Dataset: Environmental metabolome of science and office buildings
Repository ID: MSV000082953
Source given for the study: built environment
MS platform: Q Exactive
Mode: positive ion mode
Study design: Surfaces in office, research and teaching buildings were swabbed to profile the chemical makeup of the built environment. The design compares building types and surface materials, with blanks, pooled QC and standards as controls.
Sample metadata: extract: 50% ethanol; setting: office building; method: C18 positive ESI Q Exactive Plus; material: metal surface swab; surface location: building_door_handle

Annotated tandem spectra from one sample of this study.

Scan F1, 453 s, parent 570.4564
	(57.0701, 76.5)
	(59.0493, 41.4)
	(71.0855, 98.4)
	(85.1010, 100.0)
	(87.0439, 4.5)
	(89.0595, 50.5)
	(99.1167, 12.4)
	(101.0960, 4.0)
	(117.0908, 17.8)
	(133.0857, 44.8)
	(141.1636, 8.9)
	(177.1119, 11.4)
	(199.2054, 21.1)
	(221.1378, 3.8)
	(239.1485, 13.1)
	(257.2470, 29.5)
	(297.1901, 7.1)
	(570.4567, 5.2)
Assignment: Ion C29H64NO9+, likely [M+NH4]+ of C29H60O9; structure open. Class: Organooxygen compounds.
Candidates for C29H60O9 [M+NH4]+, with the chance of each: CCCCCCCCCCOCC(C)OCC(C)OCC(C)OCCOCCOCCOCCOCCO (in silico), p=0.21; other, p=0.79
Peak formulas, by exact mass: 57.0701: C4H9+; 59.0493: C3H7O+; 71.0855: C5H11+; 85.1010: C6H13+; 87.0439: C4H7O2+; 89.0595: C4H9O2+; 99.1167: C7H15+; 101.0960: C6H13O+; 117.0908: C6H13O2+; 133.0857: C6H13O3+; 141.1636: C10H21+; 177.1119: C8H17O4+; 199.2054: C13H27O+; 239.1485: C10H23O6+; 257.2470: C16H33O2+; 297.1901: C13H29O7+; 570.4567: precursor

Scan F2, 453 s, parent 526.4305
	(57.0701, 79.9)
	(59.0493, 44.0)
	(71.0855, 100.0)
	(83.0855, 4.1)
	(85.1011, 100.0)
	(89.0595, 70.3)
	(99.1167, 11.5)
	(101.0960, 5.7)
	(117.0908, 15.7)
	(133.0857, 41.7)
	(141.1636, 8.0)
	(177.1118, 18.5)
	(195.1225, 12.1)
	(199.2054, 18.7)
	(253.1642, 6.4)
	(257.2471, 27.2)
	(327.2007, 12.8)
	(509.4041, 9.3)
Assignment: Ion C27H60NO8+, likely [M+NH4]+ of C27H56O8; structure open. Class: Organooxygen compounds.
Candidates for C27H56O8 [M+NH4]+, with the chance of each: CCCCCCCCCCOCC(C)OCC(C)OCC(C)OCCOCCOCCOCCO (in silico), p=0.18; other, p=0.82
Peak formulas, by exact mass: 57.0701: C4H9+; 59.0493: C3H7O+; 71.0855: C5H11+; 83.0855: C6H11+; 85.1011: C6H13+; 99.1167: C7H15+; 101.0960: C6H13O+; 117.0908: C6H13O2+; 141.1636: C10H21+; 195.1225: C8H19O5+; 199.2054: C13H27O+; 253.1642: C11H25O6+; 257.2471: C16H33O2+; 327.2007: C14H31O8+; 509.4041: C27H57O8+

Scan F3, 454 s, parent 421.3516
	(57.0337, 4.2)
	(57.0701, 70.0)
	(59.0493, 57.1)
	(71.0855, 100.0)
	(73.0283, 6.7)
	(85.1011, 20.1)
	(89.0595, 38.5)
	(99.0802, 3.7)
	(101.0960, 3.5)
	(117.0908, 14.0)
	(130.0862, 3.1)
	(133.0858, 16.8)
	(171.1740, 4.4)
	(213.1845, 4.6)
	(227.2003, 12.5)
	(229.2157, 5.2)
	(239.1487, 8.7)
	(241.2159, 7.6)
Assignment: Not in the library, but it fragments like Laureth-5 (CCCCCCCCCCCCOCCOCCOCCOCCOCCO) offset by +14.0157 = +CH2. Ion C23H49O6+, neutral C23H48O6. The formula is firmer than the structure.
Peak formulas, by exact mass: 57.0701: C4H9+; 59.0493: C3H7O+; 71.0855: C5H11+; 85.1011: C6H13+; 239.1487: C10H23O6+

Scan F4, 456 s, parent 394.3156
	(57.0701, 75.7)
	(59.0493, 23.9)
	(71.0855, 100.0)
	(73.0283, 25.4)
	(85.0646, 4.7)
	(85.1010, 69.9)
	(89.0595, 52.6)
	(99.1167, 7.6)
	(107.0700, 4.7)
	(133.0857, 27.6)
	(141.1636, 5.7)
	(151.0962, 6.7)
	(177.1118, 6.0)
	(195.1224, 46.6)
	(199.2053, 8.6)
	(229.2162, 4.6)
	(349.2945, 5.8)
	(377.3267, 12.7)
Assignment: Ion C20H44NO6+, likely [M+NH4]+ of C20H40O6; structure open.
Peak formulas, by exact mass: 57.0701: C4H9+; 59.0493: C3H7O+; 71.0855: C5H11+; 73.0283: C3H5O2+; 85.0646: C5H9O+; 85.1010: C6H13+; 89.0595: C4H9O2+; 99.1167: C7H15+; 107.0700: C4H11O3+; 133.0857: C6H13O3+; 141.1636: C10H21+; 151.0962: C6H15O4+; 177.1118: C8H17O4+; 195.1224: C8H19O5+; 199.2053: C13H27O+; 229.2162: C14H29O2+; 349.2945: C19H41O5+

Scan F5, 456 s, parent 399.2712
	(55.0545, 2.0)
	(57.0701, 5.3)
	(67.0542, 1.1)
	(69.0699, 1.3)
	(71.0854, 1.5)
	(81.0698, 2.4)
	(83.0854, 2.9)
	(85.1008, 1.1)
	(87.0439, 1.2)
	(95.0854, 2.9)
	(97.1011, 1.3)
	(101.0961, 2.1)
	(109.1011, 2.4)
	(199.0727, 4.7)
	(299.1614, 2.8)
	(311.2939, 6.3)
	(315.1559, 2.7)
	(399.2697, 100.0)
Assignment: Ion C20H40NaO6+, likely [M+Na]+ of C20H40O6; structure open. Another ion of the same compound would help confirm this.
Peak formulas, by exact mass: 55.0545: C4H7+; 57.0701: C4H9+; 67.0542: C5H7+; 69.0699: C5H9+; 71.0854: C5H11+; 81.0698: C6H9+; 83.0854: C6H11+; 85.1008: C6H13+; 87.0439: C4H7O2+; 95.0854: C7H11+; 97.1011: C7H13+; 101.0961: C6H13O+; 109.1011: C8H13+; 399.2697: precursor

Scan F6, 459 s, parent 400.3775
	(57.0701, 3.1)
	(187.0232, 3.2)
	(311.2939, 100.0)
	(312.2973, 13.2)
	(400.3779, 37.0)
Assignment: Ion formula C24H50NO3+; adduct and structure open.
Candidates for C24H50NO3 [M]+, with the chance of each: 2-hydroxyethyl-dimethyl-(2-octadecanoyloxyethyl)azanium, CCCCCCCCCCCCCCCCCC(=O)OCC[N+](C)(C)CCO, p=0.42; other, p=0.58
Peak formulas, by exact mass: 311.2939: C20H39O2+; 400.3779: precursor

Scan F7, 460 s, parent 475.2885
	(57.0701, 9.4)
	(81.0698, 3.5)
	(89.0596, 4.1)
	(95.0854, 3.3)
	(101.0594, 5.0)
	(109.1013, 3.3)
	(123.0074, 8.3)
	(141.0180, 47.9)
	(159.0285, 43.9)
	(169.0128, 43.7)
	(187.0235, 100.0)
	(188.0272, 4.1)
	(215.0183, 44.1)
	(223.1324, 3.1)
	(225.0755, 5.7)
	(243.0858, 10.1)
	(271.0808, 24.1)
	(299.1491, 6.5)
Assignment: Ion C24H43O9+, likely [M+H]+ of C24H42O9; structure open. Class: Carboxylic acids and derivatives.
Peak formulas, by exact mass: 57.0701: C4H9+; 89.0596: C4H9O2+; 101.0594: C5H9O2+; 141.0180: C6H5O4+; 159.0285: C6H7O5+; 169.0128: C7H5O5+; 187.0235: C7H7O6+; 215.0183: C8H7O7+; 225.0755: C11H13O5+; 243.0858: C11H15O6+; 299.1491: C15H23O6+

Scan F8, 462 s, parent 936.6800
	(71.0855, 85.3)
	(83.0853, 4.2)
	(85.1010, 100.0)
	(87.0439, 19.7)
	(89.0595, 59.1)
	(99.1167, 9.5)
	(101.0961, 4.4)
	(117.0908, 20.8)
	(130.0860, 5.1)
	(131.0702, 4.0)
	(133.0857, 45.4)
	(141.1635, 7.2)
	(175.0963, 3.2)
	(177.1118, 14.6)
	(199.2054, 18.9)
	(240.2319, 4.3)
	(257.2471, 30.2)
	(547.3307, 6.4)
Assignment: Ion C46H98NO17+, likely [M+NH4]+ of C46H94O17; structure open. Class: Organooxygen compounds.
Candidates for C46H94O17 [M+NH4]+, with the chance of each: CCCCCCCCCCOCC(C)OCC(C)OCC(C)OCC(C)OCCOCCOCCOCCOCCOCCOCCOCCOCCOCCOCCOCCO (in silico), p=0.16; other, p=0.84
Peak formulas, by exact mass: 71.0855: C5H11+; 83.0853: C6H11+; 85.1010: C6H13+; 87.0439: C4H7O2+; 89.0595: C4H9O2+; 99.1167: C7H15+; 101.0961: C6H13O+; 117.0908: C6H13O2+; 133.0857: C6H13O3+; 141.1635: C10H21+; 177.1118: C8H17O4+; 199.2054: C13H27O+; 240.2319: C15H30NO+; 257.2471: C16H33O2+; 547.3307: C24H51O13+

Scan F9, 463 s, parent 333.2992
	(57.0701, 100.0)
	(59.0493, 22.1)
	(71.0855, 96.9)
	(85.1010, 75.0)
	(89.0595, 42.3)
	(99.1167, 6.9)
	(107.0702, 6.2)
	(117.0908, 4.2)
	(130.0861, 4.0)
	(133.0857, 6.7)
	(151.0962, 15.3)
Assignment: Ion C19H41O4+, likely [M+H]+ of C19H40O4; structure open.
Peak formulas, by exact mass: 57.0701: C4H9+; 59.0493: C3H7O+; 71.0855: C5H11+; 85.1010: C6H13+; 99.1167: C7H15+; 107.0702: C4H11O3+; 117.0908: C6H13O2+; 151.0962: C6H15O4+

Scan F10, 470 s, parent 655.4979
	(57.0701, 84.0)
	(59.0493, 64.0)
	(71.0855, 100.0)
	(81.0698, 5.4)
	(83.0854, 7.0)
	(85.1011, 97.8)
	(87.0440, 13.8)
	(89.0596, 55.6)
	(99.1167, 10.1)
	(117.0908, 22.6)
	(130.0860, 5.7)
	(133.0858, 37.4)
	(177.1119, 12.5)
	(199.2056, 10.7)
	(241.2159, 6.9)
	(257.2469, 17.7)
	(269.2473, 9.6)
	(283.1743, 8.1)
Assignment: Ion formula C34H71O11+; adduct and structure open. Class: Organooxygen compounds.
Peak formulas, by exact mass: 57.0701: C4H9+; 59.0493: C3H7O+; 71.0855: C5H11+; 81.0698: C6H9+; 83.0854: C6H11+; 85.1011: C6H13+; 87.0440: C4H7O2+; 89.0596: C4H9O2+; 99.1167: C7H15+; 117.0908: C6H13O2+; 133.0858: C6H13O3+; 177.1119: C8H17O4+; 199.2056: C13H27O+; 241.2159: C15H29O2+; 257.2469: C16H33O2+; 269.2473: C17H33O2+; 283.1743: C12H27O7+

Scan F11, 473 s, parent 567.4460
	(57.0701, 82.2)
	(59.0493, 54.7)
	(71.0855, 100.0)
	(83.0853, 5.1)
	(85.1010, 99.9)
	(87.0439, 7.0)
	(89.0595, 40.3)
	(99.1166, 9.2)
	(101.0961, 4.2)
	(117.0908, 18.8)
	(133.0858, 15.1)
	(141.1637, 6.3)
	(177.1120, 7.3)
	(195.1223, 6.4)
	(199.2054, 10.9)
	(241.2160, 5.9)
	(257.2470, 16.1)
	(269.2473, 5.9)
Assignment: Ion formula C30H63O9+; adduct and structure open. Class: Organooxygen compounds.
Peak formulas, by exact mass: 57.0701: C4H9+; 59.0493: C3H7O+; 71.0855: C5H11+; 83.0853: C6H11+; 85.1010: C6H13+; 87.0439: C4H7O2+; 89.0595: C4H9O2+; 99.1166: C7H15+; 101.0961: C6H13O+; 117.0908: C6H13O2+; 133.0858: C6H13O3+; 141.1637: C10H21+; 177.1120: C8H17O4+; 195.1223: C8H19O5+; 199.2054: C13H27O+; 241.2160: C15H29O2+; 257.2470: C16H33O2+; 269.2473: C17H33O2+

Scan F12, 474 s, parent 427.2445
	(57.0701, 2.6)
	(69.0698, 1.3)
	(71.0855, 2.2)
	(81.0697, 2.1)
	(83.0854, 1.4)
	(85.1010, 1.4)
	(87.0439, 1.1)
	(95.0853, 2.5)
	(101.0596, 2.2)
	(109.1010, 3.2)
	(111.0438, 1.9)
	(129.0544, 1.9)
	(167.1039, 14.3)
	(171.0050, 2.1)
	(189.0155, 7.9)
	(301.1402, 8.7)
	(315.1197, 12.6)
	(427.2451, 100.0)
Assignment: Ion C24H36NaO5+, likely [M+Na]+ of C24H36O5; structure open. Class: Benzene and substituted derivatives.
Candidates for C24H36O5 [M+Na]+, with the chance of each: CCCCC(CC)COC(=O)c1ccccc1C(=O)OCC(CC)CCC(C)=O (in silico), p=0.08; 2-O-octanoyl 1-O-octyl benzene-1,2-dicarboxylate, CCCCCCCCOC(=O)c1ccccc1C(=O)OC(=O)CCCCCCC, p=0.05; other, p=0.87
Peak formulas, by exact mass: 57.0701: C4H9+; 69.0698: C5H9+; 71.0855: C5H11+; 81.0697: C6H9+; 83.0854: C6H11+; 85.1010: C6H13+; 87.0439: C4H7O2+; 95.0853: C7H11+; 101.0596: C5H9O2+; 109.1010: C8H13+; 111.0438: C6H7O2+; 129.0544: C6H9O3+; 167.1039: C8H16NaO2+; 189.0155: C8H6NaO4+; 301.1402: C16H22NaO4+; 315.1197: C16H20NaO5+; 427.2451: precursor

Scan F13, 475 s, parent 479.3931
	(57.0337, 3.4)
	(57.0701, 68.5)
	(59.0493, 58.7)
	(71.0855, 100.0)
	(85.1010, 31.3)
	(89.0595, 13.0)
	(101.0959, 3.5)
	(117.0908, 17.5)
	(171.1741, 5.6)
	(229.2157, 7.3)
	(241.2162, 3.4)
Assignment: Ion formula C26H55O7+; adduct and structure open.
Peak formulas, by exact mass: 57.0701: C4H9+; 59.0493: C3H7O+; 71.0855: C5H11+; 85.1010: C6H13+; 117.0908: C6H13O2+; 171.1741: C11H23O+; 229.2157: C14H29O2+

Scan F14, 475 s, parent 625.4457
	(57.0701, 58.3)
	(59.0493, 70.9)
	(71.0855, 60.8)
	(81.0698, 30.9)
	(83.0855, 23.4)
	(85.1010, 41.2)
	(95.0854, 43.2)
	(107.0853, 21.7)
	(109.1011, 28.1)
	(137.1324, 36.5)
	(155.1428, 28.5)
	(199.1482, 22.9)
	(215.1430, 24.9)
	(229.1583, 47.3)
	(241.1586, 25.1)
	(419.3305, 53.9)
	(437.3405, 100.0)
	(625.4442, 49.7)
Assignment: Tentative composition C39H61O6+.
Peak formulas, by exact mass: 57.0701: C4H9+; 59.0493: C3H7O+; 71.0855: C5H11+; 81.0698: C6H9+; 83.0855: C6H11+; 85.1010: C6H13+; 95.0854: C7H11+; 107.0853: C8H11+; 109.1011: C8H13+; 137.1324: C10H17+; 155.1428: C10H19O+; 199.1482: C15H19+; 215.1430: C15H19O+; 229.1583: C16H21O+; 241.1586: C17H21O+; 419.3305: C30H43O+; 437.3405: C30H45O2+; 625.4442: precursor

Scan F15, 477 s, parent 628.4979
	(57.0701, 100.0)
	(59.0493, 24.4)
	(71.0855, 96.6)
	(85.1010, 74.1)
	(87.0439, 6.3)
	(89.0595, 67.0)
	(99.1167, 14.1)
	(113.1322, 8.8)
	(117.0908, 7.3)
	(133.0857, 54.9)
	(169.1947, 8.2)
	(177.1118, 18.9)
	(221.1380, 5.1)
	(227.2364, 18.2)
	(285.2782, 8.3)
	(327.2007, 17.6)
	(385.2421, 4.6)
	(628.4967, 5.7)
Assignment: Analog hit: Polidocanol | CCCCCCCCCCCCOCCOCCOCCOCCOCCOCCOCCOCCOCCO | [M+NH4]+ | delta +28.0313 | +C2H4. That gives C32H66O10 ([M+NH4]+). Most simply C2H4 more (chain two carbons longer, or two methyls), position undetermined. The link is tentative.
Peak formulas, by exact mass: 57.0701: C4H9+; 71.0855: C5H11+; 85.1010: C6H13+; 87.0439: C4H7O2+; 89.0595: C4H9O2+; 99.1167: C7H15+; 113.1322: C8H17+; 117.0908: C6H13O2+; 133.0857: C6H13O3+; 169.1947: C12H25+; 177.1118: C8H17O4+; 221.1380: C10H21O5+; 285.2782: C18H37O2+; 327.2007: C14H31O8+; 628.4967: precursor

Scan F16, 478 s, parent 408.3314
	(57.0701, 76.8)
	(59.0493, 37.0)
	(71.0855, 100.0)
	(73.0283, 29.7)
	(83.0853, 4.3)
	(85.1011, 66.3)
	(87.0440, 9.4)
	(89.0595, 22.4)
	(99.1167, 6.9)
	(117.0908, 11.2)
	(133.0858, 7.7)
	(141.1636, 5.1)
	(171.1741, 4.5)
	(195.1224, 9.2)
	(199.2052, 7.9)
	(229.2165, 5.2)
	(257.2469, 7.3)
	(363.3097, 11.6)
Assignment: Ion C21H46NO6+, likely [M+NH4]+ of C21H42O6; structure open.
Peak formulas, by exact mass: 57.0701: C4H9+; 59.0493: C3H7O+; 71.0855: C5H11+; 73.0283: C3H5O2+; 83.0853: C6H11+; 85.1011: C6H13+; 87.0440: C4H7O2+; 99.1167: C7H15+; 117.0908: C6H13O2+; 141.1636: C10H21+; 171.1741: C11H23O+; 195.1224: C8H19O5+; 199.2052: C13H27O+; 229.2165: C14H29O2+; 257.2469: C16H33O2+; 363.3097: C20H43O5+

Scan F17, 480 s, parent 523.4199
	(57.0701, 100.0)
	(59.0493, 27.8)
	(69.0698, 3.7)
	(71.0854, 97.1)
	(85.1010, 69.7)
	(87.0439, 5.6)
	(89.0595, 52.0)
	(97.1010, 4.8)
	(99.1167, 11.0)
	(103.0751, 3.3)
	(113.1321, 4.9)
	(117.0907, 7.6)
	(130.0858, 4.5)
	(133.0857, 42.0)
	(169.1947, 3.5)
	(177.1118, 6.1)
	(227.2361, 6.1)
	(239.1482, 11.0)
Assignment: Ion formula C28H59O8+; adduct and structure open. Class: Organooxygen compounds.
Peak formulas, by exact mass: 57.0701: C4H9+; 59.0493: C3H7O+; 71.0854: C5H11+; 85.1010: C6H13+; 87.0439: C4H7O2+; 97.1010: C7H13+; 99.1167: C7H15+; 113.1321: C8H17+; 117.0907: C6H13O2+; 227.2361: C15H31O+; 239.1482: C10H23O6+

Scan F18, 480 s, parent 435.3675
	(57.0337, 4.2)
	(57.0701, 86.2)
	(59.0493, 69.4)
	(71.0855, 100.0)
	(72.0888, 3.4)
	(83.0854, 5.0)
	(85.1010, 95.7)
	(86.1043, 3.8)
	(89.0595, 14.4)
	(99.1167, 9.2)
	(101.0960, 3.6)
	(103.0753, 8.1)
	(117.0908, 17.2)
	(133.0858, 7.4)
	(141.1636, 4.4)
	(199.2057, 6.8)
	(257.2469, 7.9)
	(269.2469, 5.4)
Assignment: Ion C24H51O6+, likely [M+H]+ of C24H50O6; structure open. Class: Organooxygen compounds.
Peak formulas, by exact mass: 57.0337: C3H5O+; 57.0701: C4H9+; 59.0493: C3H7O+; 71.0855: C5H11+; 83.0854: C6H11+; 85.1010: C6H13+; 99.1167: C7H15+; 103.0753: C5H11O2+; 117.0908: C6H13O2+; 141.1636: C10H21+; 199.2057: C13H27O+; 257.2469: C16H33O2+

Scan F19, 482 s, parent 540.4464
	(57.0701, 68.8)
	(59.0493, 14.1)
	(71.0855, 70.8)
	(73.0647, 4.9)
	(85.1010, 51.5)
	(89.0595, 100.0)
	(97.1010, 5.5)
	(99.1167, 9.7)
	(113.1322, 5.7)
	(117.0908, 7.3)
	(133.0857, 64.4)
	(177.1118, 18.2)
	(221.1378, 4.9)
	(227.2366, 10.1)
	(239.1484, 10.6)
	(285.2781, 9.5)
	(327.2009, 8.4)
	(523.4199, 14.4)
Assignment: Ion C28H62NO8+, likely [M+NH4]+ of C28H58O8; structure open. Class: Organooxygen compounds.
Candidates for C28H58O8 [M+NH4]+, with the chance of each: CCCCCCCCCCCCCCOCCOCCOCCOCCOCCOCCOCCO, p=0.48; other, p=0.52
Peak formulas, by exact mass: 57.0701: C4H9+; 59.0493: C3H7O+; 71.0855: C5H11+; 73.0647: C4H9O+; 85.1010: C6H13+; 97.1010: C7H13+; 99.1167: C7H15+; 113.1322: C8H17+; 117.0908: C6H13O2+; 227.2366: C15H31O+; 239.1484: C10H23O6+; 285.2781: C18H37O2+; 327.2009: C14H31O8+; 523.4199: C28H59O8+

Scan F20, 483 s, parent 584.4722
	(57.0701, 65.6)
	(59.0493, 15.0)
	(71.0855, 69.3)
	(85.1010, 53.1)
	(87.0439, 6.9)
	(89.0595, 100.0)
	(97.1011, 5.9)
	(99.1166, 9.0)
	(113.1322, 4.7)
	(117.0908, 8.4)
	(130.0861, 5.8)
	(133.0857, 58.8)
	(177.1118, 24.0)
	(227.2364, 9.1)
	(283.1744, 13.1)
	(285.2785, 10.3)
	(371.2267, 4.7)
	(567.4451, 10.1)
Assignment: Ion formula C30H66NO9+; adduct and structure open. Class: Organooxygen compounds.
Peak formulas, by exact mass: 57.0701: C4H9+; 59.0493: C3H7O+; 71.0855: C5H11+; 85.1010: C6H13+; 87.0439: C4H7O2+; 89.0595: C4H9O2+; 97.1011: C7H13+; 99.1166: C7H15+; 113.1322: C8H17+; 117.0908: C6H13O2+; 133.0857: C6H13O3+; 177.1118: C8H17O4+; 227.2364: C15H31O+; 283.1744: C12H27O7+; 285.2785: C18H37O2+; 371.2267: C16H35O9+; 567.4451: C30H63O9+

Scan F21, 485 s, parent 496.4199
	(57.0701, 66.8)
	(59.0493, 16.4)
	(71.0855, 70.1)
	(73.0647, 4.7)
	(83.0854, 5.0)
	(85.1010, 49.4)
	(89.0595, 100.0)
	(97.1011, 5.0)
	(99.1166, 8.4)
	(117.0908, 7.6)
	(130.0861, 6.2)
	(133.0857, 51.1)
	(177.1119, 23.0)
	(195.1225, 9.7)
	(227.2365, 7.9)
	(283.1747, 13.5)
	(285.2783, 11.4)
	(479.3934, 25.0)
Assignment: Ion C26H58NO7+, likely [M+NH4]+ of C26H54O7; structure open. Class: Organooxygen compounds.
Candidates for C26H54O7 [M+NH4]+, with the chance of each: 3,6,9,12,15,18-Hexaoxadotriacontan-1-ol, CCCCCCCCCCCCCCOCCOCCOCCOCCOCCOCCO, p=0.30; CCCCCCCCCCCCOCCOCCOCCOCCOCCOCCOCC, p=0.04; other, p=0.66
Peak formulas, by exact mass: 57.0701: C4H9+; 59.0493: C3H7O+; 71.0855: C5H11+; 73.0647: C4H9O+; 83.0854: C6H11+; 85.1010: C6H13+; 97.1011: C7H13+; 99.1166: C7H15+; 117.0908: C6H13O2+; 195.1225: C8H19O5+; 227.2365: C15H31O+; 283.1747: C12H27O7+; 479.3934: C26H55O7+

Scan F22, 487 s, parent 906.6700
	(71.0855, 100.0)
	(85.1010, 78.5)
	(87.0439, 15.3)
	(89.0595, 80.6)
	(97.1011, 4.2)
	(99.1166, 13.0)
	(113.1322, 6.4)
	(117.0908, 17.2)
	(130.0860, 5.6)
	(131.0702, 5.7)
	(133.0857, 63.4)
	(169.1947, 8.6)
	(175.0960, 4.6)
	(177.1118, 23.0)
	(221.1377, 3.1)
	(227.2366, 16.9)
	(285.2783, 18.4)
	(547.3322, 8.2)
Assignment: Ion C45H96NO16+, likely [M+NH4]+ of C45H92O16; structure open. Class: Organooxygen compounds.
Candidates for C45H92O16 [M+NH4]+, with the chance of each: CCCCCCCCCCCCOCC(C)OCC(C)OCC(C)OCCOCCOCCOCCOCCOCCOCCOCCOCCOCCOCCOCCO (in silico), p=0.15; CCCCCCCCCCCCCCCOCCOCCOCCOCCOCCOCCOCCOCCOCCOCCOCCOCCOCCOCCOCCO, p=0.10; other, p=0.75
Peak formulas, by exact mass: 71.0855: C5H11+; 85.1010: C6H13+; 87.0439: C4H7O2+; 89.0595: C4H9O2+; 97.1011: C7H13+; 99.1166: C7H15+; 113.1322: C8H17+; 117.0908: C6H13O2+; 131.0702: C6H11O3+; 133.0857: C6H13O3+; 169.1947: C12H25+; 175.0960: C8H15O4+; 177.1118: C8H17O4+; 227.2366: C15H31O+; 285.2783: C18H37O2+; 547.3322: C24H51O13+

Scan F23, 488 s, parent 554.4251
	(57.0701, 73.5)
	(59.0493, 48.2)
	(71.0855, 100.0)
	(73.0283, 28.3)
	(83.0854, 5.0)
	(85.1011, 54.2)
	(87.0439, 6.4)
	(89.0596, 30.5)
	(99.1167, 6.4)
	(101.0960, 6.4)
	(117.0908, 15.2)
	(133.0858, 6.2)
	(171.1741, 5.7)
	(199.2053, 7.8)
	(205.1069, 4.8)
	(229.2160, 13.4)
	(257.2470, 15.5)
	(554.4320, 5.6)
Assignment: Ion C28H60NO9+, likely [M+NH4]+ of C28H56O9; structure open.
Peak formulas, by exact mass: 57.0701: C4H9+; 59.0493: C3H7O+; 71.0855: C5H11+; 73.0283: C3H5O2+; 83.0854: C6H11+; 85.1011: C6H13+; 87.0439: C4H7O2+; 89.0596: C4H9O2+; 99.1167: C7H15+; 101.0960: C6H13O+; 117.0908: C6H13O2+; 133.0858: C6H13O3+; 171.1741: C11H23O+; 199.2053: C13H27O+; 205.1069: C9H17O5+; 229.2160: C14H29O2+; 257.2470: C16H33O2+; 554.4320: precursor

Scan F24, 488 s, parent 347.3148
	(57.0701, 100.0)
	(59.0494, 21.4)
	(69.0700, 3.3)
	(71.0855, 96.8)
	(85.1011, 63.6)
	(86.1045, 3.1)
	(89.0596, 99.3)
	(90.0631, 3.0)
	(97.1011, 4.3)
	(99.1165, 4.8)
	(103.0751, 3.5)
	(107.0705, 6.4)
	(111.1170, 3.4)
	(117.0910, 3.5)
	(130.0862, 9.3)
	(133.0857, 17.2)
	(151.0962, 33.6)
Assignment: Ion C20H43O4+, likely [M+H]+ of C20H42O4; structure open. Class: Organooxygen compounds.
Peak formulas, by exact mass: 57.0701: C4H9+; 59.0494: C3H7O+; 71.0855: C5H11+; 85.1011: C6H13+; 97.1011: C7H13+; 99.1165: C7H15+; 107.0705: C4H11O3+; 151.0962: C6H15O4+

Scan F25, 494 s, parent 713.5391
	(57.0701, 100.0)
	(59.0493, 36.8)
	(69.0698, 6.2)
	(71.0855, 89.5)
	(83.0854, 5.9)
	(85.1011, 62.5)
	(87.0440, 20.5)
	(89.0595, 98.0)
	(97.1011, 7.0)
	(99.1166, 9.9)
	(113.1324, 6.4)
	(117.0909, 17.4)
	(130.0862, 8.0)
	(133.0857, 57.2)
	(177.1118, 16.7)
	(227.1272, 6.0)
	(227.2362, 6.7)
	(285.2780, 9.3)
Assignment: Ion formula C37H77O12+; adduct and structure open. Class: Organooxygen compounds.
Peak formulas, by exact mass: 57.0701: C4H9+; 59.0493: C3H7O+; 69.0698: C5H9+; 71.0855: C5H11+; 83.0854: C6H11+; 85.1011: C6H13+; 87.0440: C4H7O2+; 89.0595: C4H9O2+; 97.1011: C7H13+; 99.1166: C7H15+; 113.1324: C8H17+; 117.0909: C6H13O2+; 133.0857: C6H13O3+; 177.1118: C8H17O4+; 227.1272: C12H19O4+; 227.2362: C15H31O+; 285.2780: C18H37O2+

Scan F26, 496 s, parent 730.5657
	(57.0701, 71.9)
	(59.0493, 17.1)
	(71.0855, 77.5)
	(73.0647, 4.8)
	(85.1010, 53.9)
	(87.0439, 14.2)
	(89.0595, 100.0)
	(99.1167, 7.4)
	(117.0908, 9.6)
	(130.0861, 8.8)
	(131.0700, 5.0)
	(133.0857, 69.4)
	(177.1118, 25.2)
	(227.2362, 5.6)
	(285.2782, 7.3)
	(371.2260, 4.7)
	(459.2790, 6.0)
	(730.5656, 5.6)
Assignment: Ion C37H80NO12+, likely [M+NH4]+ of C37H76O12; structure open. Class: Organooxygen compounds.
Candidates for C37H76O12 [M+NH4]+, with the chance of each: CCCCCCCCCCCCOCC(C)OCC(C)OCC(C)OCCOCCOCCOCCOCCOCCOCCOCCO (in silico), p=0.12; CCCCCCCCCCCCCCCOCCOCCOCCOCCOCCOCCOCCOCCOCCOCCOCCO, p=0.06; other, p=0.82
Peak formulas, by exact mass: 57.0701: C4H9+; 59.0493: C3H7O+; 71.0855: C5H11+; 73.0647: C4H9O+; 85.1010: C6H13+; 87.0439: C4H7O2+; 89.0595: C4H9O2+; 99.1167: C7H15+; 117.0908: C6H13O2+; 131.0700: C6H11O3+; 133.0857: C6H13O3+; 177.1118: C8H17O4+; 227.2362: C15H31O+; 285.2782: C18H37O2+; 371.2260: C16H35O9+; 459.2790: C20H43O11+; 730.5656: precursor

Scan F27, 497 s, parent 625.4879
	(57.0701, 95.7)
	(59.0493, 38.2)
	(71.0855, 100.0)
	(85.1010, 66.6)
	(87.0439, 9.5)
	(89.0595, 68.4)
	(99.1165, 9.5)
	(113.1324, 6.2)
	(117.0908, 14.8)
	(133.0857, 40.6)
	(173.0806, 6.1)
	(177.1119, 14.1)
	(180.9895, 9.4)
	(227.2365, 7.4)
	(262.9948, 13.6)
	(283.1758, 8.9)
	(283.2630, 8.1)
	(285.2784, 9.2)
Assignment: Ion C33H69O10+, likely [M+H]+ of C33H68O10; structure open. Class: Organooxygen compounds.
Candidates for C33H68O10 [M+H]+, with the chance of each: CCCCCCCCCCCCCCCOCCOCCOCCOCCOCCOCCOCCOCCOCCO, p=0.30; other, p=0.70
Peak formulas, by exact mass: 57.0701: C4H9+; 59.0493: C3H7O+; 71.0855: C5H11+; 85.1010: C6H13+; 87.0439: C4H7O2+; 89.0595: C4H9O2+; 99.1165: C7H15+; 113.1324: C8H17+; 117.0908: C6H13O2+; 133.0857: C6H13O3+; 173.0806: C8H13O4+; 177.1119: C8H17O4+; 227.2365: C15H31O+; 283.2630: C18H35O2+; 285.2784: C18H37O2+

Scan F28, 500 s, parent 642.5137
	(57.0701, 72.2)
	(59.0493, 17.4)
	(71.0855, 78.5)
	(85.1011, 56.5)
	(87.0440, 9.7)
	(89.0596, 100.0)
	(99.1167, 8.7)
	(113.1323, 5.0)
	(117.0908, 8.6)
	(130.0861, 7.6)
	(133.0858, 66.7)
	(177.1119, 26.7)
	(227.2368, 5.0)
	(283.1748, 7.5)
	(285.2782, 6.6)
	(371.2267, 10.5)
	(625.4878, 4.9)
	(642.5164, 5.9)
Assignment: Ion formula C33H72NO10+; adduct and structure open. Class: Organooxygen compounds.
Peak formulas, by exact mass: 57.0701: C4H9+; 59.0493: C3H7O+; 71.0855: C5H11+; 85.1011: C6H13+; 87.0440: C4H7O2+; 89.0596: C4H9O2+; 99.1167: C7H15+; 113.1323: C8H17+; 117.0908: C6H13O2+; 133.0858: C6H13O3+; 177.1119: C8H17O4+; 227.2368: C15H31O+; 283.1748: C12H27O7+; 285.2782: C18H37O2+; 371.2267: C16H35O9+; 625.4878: C33H69O10+; 642.5164: precursor

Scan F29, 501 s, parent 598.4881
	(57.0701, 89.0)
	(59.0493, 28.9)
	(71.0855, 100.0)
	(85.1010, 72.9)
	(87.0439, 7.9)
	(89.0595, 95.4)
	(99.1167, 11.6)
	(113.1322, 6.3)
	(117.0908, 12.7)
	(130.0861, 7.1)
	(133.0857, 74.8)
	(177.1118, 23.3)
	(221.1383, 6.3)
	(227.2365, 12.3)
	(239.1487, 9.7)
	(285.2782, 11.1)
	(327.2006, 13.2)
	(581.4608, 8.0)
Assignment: Ion formula C31H68NO9+; adduct and structure open. Class: Organooxygen compounds.
Peak formulas, by exact mass: 57.0701: C4H9+; 59.0493: C3H7O+; 71.0855: C5H11+; 85.1010: C6H13+; 87.0439: C4H7O2+; 99.1167: C7H15+; 113.1322: C8H17+; 117.0908: C6H13O2+; 227.2365: C15H31O+; 239.1487: C10H23O6+; 285.2782: C18H37O2+; 327.2006: C14H31O8+; 581.4608: C31H65O9+
